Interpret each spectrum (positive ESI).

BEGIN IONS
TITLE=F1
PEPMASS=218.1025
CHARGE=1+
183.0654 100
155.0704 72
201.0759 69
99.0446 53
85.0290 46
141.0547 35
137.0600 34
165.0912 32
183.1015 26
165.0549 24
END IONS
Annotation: Likely formula C9H12O5 ([M+NH4]+, ion C9H16NO5+). Estimated probability 0.99. RT = 0.9 min.
Assigned peaks: 85.0290 C4H5O2+ | 99.0446 C5H7O2+ | 137.0600 C8H9O2+ | 141.0547 C7H9O3+ | 155.0704 C8H11O3+ | 165.0549 C9H9O3+ | 183.0654 C9H11O4+ | 201.0759 C9H13O5+

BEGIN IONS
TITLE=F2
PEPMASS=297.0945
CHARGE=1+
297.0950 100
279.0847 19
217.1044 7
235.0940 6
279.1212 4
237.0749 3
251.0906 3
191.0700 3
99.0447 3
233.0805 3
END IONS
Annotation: Likely formula C12H18O7 ([M+Na]+, ion C12H18NaO7+). Estimated probability 0.94. RT = 1.1 min.
Assigned peaks: 99.0447 C5H7O2+ | 191.0700 C11H11O3+ | 235.0940 C11H16NaO4+ | 237.0749 C10H14NaO5+ | 279.0847 C12H16NaO6+ | 297.0950 C12H18NaO7+ precursor

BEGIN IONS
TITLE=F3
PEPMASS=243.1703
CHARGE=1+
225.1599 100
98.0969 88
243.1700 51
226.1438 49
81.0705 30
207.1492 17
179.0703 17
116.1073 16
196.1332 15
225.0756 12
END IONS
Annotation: Ion formula C12H23N2O3+; adduct and structure open. Estimated probability 0.99. RT = 1.2 min.
Assigned peaks: 81.0705 C6H9+ | 98.0969 C6H12N+ | 116.1073 C6H14NO+ | 196.1332 C11H18NO2+ | 207.1492 C12H19N2O+ | 225.1599 C12H21N2O2+ | 226.1438 C12H20NO3+ | 243.1700 C12H23N2O3+ precursor

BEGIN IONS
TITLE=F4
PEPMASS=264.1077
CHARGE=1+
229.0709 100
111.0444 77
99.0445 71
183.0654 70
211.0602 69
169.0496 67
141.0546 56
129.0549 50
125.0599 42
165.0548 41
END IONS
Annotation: Likely formula C10H14O7 ([M+NH4]+, ion C10H18NO7+). Estimated probability 0.98. RT = 1.3 min.
Assigned peaks: 99.0445 C5H7O2+ | 111.0444 C6H7O2+ | 125.0599 C7H9O2+ | 129.0549 C6H9O3+ | 141.0546 C7H9O3+ | 165.0548 C9H9O3+ | 169.0496 C8H9O4+ | 183.0654 C9H11O4+ | 211.0602 C10H11O5+ | 229.0709 C10H13O6+

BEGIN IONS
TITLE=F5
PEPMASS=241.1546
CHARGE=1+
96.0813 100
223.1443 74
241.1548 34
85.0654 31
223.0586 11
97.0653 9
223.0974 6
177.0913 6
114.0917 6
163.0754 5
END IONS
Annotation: Ion formula C12H21N2O3+; adduct and structure open. Estimated probability 1.00. RT = 1.3 min.
Assigned peaks: 85.0654 C5H9O+ | 96.0813 C6H10N+ | 97.0653 C6H9O+ | 114.0917 C6H12NO+ | 163.0754 C10H11O2+ | 177.0913 C11H13O2+ | 223.1443 C12H19N2O2+ | 241.1548 C12H21N2O3+ precursor

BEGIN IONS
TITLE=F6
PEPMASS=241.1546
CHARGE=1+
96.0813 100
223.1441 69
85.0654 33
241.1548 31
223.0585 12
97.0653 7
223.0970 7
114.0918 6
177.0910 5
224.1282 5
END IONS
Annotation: Ion formula C12H21N2O3+; adduct and structure open. Estimated probability 1.00. RT = 1.7 min.
Assigned peaks: 85.0654 C5H9O+ | 96.0813 C6H10N+ | 97.0653 C6H9O+ | 114.0918 C6H12NO+ | 177.0910 C11H13O2+ | 223.1441 C12H19N2O2+ | 224.1282 C12H18NO3+ | 241.1548 C12H21N2O3+ precursor

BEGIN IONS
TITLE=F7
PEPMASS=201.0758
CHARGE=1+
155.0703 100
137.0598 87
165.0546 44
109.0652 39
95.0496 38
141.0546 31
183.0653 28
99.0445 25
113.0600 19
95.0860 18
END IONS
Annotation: Ion formula C9H13O5+; adduct and structure open. Estimated probability 0.98. RT = 1.8 min.
Assigned peaks: 95.0496 C6H7O+ | 95.0860 C7H11+ | 99.0445 C5H7O2+ | 109.0652 C7H9O+ | 113.0600 C6H9O2+ | 137.0598 C8H9O2+ | 141.0546 C7H9O3+ | 155.0703 C8H11O3+ | 165.0546 C9H9O3+ | 183.0653 C9H11O4+

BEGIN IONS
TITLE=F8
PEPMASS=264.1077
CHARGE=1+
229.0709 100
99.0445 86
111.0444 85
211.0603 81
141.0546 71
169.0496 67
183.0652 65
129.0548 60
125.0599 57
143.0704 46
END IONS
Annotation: Likely formula C10H14O7 ([M+NH4]+, ion C10H18NO7+). Estimated probability 0.98. RT = 1.8 min.
Assigned peaks: 99.0445 C5H7O2+ | 111.0444 C6H7O2+ | 125.0599 C7H9O2+ | 129.0548 C6H9O3+ | 141.0546 C7H9O3+ | 143.0704 C7H11O3+ | 169.0496 C8H9O4+ | 183.0652 C9H11O4+ | 211.0603 C10H11O5+ | 229.0709 C10H13O6+

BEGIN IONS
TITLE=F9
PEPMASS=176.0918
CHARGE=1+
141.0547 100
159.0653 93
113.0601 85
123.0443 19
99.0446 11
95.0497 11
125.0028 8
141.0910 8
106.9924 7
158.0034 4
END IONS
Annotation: Likely formula C7H10O4 ([M+NH4]+, ion C7H14NO4+). Estimated probability 0.93. RT = 1.9 min.
Assigned peaks: 95.0497 C6H7O+ | 99.0446 C5H7O2+ | 113.0601 C6H9O2+ | 123.0443 C7H7O2+ | 141.0547 C7H9O3+ | 159.0653 C7H11O4+

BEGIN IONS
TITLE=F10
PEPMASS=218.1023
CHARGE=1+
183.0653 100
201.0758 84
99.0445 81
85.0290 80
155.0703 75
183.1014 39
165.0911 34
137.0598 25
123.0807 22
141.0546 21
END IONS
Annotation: Likely formula C9H12O5 ([M+NH4]+, ion C9H16NO5+). Estimated probability 0.99. RT = 2.2 min.
Assigned peaks: 85.0290 C4H5O2+ | 99.0445 C5H7O2+ | 137.0598 C8H9O2+ | 141.0546 C7H9O3+ | 155.0703 C8H11O3+ | 183.0653 C9H11O4+ | 201.0758 C9H13O5+

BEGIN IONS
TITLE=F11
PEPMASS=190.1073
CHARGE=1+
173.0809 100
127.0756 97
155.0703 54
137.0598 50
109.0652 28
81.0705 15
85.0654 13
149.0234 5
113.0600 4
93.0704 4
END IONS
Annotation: Ion formula C8H16NO4+; adduct and structure open. Estimated probability 1.00. RT = 2.7 min.
Assigned peaks: 81.0705 C6H9+ | 85.0654 C5H9O+ | 109.0652 C7H9O+ | 113.0600 C6H9O2+ | 127.0756 C7H11O2+ | 137.0598 C8H9O2+ | 155.0703 C8H11O3+ | 173.0809 C8H13O4+

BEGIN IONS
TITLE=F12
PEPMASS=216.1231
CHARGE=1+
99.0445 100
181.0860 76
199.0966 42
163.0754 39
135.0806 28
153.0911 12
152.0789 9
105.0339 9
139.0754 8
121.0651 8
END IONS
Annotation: Ion formula C10H18NO4+; adduct and structure open. Estimated probability 1.00. RT = 3.0 min.
Assigned peaks: 99.0445 C5H7O2+ | 105.0339 C7H5O+ | 121.0651 C8H9O+ | 139.0754 C8H11O2+ | 153.0911 C9H13O2+ | 163.0754 C10H11O2+ | 181.0860 C10H13O3+ | 199.0966 C10H15O4+

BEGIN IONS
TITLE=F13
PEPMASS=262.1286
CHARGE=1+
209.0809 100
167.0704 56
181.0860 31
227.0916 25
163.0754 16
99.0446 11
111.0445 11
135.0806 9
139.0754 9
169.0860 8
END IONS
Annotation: Likely formula C11H16O6 ([M+NH4]+, ion C11H20NO6+). Estimated probability 0.99. RT = 3.2 min.
Assigned peaks: 99.0446 C5H7O2+ | 111.0445 C6H7O2+ | 139.0754 C8H11O2+ | 163.0754 C10H11O2+ | 167.0704 C9H11O3+ | 169.0860 C9H13O3+ | 181.0860 C10H13O3+ | 209.0809 C11H13O4+ | 227.0916 C11H15O5+

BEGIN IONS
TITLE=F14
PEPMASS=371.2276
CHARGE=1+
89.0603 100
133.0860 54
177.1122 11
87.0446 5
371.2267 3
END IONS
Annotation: Ion formula C16H35O9+; adduct and structure open. Class: Organooxygen compounds. Estimated probability 0.99. RT = 3.6 min.
Assigned peaks: 87.0446 C4H7O2+ | 89.0603 C4H9O2+ | 133.0860 C6H13O3+ | 177.1122 C8H17O4+ | 371.2267 C16H35O9+ precursor

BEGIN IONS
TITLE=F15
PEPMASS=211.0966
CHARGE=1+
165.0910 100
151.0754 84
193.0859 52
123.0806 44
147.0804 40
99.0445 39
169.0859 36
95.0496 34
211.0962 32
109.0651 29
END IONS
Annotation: Level 3: related to the [M+H-H2O]+ ion of artemisinin, CC1CCC2C(C)C(=O)OC3OC4(C)CCC1C32OO4, with -C4H6 (-54.0470 Da). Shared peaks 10, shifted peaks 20. Ion formula C11H15O4+. The link is tentative. RT = 3.6 min.
Assigned peaks: 95.0496 C6H7O+ | 99.0445 C5H7O2+ | 109.0651 C7H9O+ | 147.0804 C10H11O+ | 151.0754 C9H11O2+ | 165.0910 C10H13O2+ | 193.0859 C11H13O3+ | 211.0962 C11H15O4+ precursor

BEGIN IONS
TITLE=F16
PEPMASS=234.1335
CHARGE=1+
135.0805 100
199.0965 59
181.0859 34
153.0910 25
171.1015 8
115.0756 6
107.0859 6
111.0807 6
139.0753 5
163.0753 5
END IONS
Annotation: Ion formula C10H20NO5+; adduct and structure open. Estimated probability 1.00. RT = 3.7 min.
Assigned peaks: 107.0859 C8H11+ | 111.0807 C7H11O+ | 115.0756 C6H11O2+ | 139.0753 C8H11O2+ | 153.0910 C9H13O2+ | 163.0753 C10H11O2+ | 171.1015 C9H15O3+ | 181.0859 C10H13O3+ | 199.0965 C10H15O4+

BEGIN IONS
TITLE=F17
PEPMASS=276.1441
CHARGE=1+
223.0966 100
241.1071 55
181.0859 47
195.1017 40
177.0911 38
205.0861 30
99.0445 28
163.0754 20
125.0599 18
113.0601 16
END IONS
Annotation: Ion formula C12H22NO6+; adduct and structure open. Estimated probability 1.00. RT = 3.8 min.
Assigned peaks: 99.0445 C5H7O2+ | 113.0601 C6H9O2+ | 125.0599 C7H9O2+ | 163.0754 C10H11O2+ | 177.0911 C11H13O2+ | 181.0859 C10H13O3+ | 195.1017 C11H15O3+ | 205.0861 C12H13O3+ | 223.0966 C12H15O4+ | 241.1071 C12H17O5+

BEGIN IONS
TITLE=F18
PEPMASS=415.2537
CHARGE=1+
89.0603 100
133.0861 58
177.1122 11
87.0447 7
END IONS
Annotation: [M+H]+ of C18H38O10. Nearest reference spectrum Nonaethylene glycol, O(CCOCCO)CCOCCOCCOCCOCCOCCOCCO; the fit is partial, so an isomer is as likely. RT = 3.8 min.
Assigned peaks: 87.0447 C4H7O2+ | 89.0603 C4H9O2+ | 133.0861 C6H13O3+ | 177.1122 C8H17O4+

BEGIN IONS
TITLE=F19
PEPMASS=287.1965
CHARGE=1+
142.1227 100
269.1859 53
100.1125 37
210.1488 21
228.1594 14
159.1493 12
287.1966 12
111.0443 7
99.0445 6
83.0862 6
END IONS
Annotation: Likely formula C14H26N2O4 ([M+H]+, ion C14H27N2O4+). Estimated probability 0.92. RT = 3.9 min.
Structure candidates for C14H26N2O4 [M+H]+, most likely first: CC(=O)NCCCCCCNC(=O)CCCCC(=O)O (in silico) 0.17 | something else 0.83
Assigned peaks: 83.0862 C6H11+ | 99.0445 C5H7O2+ | 100.1125 C6H14N+ | 111.0443 C6H7O2+ | 142.1227 C8H16NO+ | 159.1493 C8H19N2O+ | 210.1488 C12H20NO2+ | 228.1594 C12H22NO3+ | 269.1859 C14H25N2O3+ | 287.1966 C14H27N2O4+ precursor

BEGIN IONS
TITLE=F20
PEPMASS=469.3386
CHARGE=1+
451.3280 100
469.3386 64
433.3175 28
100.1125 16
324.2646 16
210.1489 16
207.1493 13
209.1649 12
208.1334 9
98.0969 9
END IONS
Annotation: Likely formula C24H44N4O5 ([M+H]+, ion C24H45N4O5+). Estimated probability 0.96. RT = 3.9 min.
Assigned peaks: 98.0969 C6H12N+ | 100.1125 C6H14N+ | 207.1493 C12H19N2O+ | 208.1334 C12H18NO2+ | 209.1649 C12H21N2O+ | 210.1489 C12H20NO2+ | 324.2646 C18H34N3O2+ | 433.3175 C24H41N4O3+ | 451.3280 C24H43N4O4+ | 469.3386 C24H45N4O5+ precursor

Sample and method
Source given for the study: Lingulodinium
Mass spectrometer: Q Exactive
Material: sea spray aerosol (PPL extracted)
Method: positive mode
Setting: coastal pier, red tide bloom
Title: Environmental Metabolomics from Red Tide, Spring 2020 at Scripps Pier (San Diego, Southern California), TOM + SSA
